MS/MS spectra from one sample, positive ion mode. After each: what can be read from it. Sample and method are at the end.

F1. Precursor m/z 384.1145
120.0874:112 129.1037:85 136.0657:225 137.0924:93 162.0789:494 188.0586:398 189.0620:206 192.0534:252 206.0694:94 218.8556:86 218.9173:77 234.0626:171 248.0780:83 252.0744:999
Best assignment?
Level 3: C14H17N5O8 | [M+H]+ | S-N6-succinyladenosine or isomer | O=C(O)CC(Nc1ncnc2c1ncn2C1OC(CO)C(O)C1O)C(=O)O. Class: Nucleosides, nucleotides, and analogues > Purine nucleosides. Retention 2.8 min.
Peaks: m/z 252.0744 C11H12N2O5+• | m/z 234.0626 C9H8N5O3+ loss of C5H10O5 | m/z 192.0534 C9H8N2O3+• | m/z 188.0586 C10H8N2O2+• | m/z 162.0789 C9H10N2O+•

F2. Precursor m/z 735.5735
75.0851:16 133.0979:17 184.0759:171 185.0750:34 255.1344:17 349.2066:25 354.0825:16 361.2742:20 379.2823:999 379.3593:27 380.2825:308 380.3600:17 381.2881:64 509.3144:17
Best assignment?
The ion is C42H80NaO8+. Estimated probability 0.95. Retention 8.6 min.

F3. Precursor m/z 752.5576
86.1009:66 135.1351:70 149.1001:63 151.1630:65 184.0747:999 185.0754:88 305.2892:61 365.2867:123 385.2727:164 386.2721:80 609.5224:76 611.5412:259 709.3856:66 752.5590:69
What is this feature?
The ion is C43H79NO7P+. Likely class: Glycerophospholipids. Estimated probability 0.94. Retention 8.9 min.
Peaks: m/z 752.5590 C43H79NO7P+ (precursor) | m/z 611.5412 C41H71O3+ loss of C2H8NO4P | m/z 184.0747 C12H10NO+

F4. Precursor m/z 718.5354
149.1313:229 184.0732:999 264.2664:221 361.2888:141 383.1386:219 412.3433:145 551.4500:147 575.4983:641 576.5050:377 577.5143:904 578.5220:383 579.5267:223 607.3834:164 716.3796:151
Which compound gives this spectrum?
The ion is C39H77NO8P+. Likely class: Glycerophospholipids. Estimated probability 0.98. Retention 10.7 min.
Peaks: m/z 412.3433 C24H46NO4+ | m/z 184.0732 C5H15NO4P+

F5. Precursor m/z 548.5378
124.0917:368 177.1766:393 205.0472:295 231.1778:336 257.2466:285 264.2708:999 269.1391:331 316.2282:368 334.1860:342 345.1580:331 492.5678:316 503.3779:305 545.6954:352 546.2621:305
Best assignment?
ceramide; Cer 18:1;O2/18:0; C36H71NO3; [M+H-H2O]+. Retention 11.8 min.
Peaks: m/z 257.2466 C16H33O2+

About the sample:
Source: Mus musculus
Mass spectrometer: maXis
Study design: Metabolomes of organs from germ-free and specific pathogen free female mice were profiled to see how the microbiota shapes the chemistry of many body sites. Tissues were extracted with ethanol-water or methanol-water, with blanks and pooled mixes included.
Health: healthy
Sex: female
Method: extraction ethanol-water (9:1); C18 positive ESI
Extract: ethanol-water (9:1)
Genotype: germ free
Project: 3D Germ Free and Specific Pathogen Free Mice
Keywords: mouse
Accession: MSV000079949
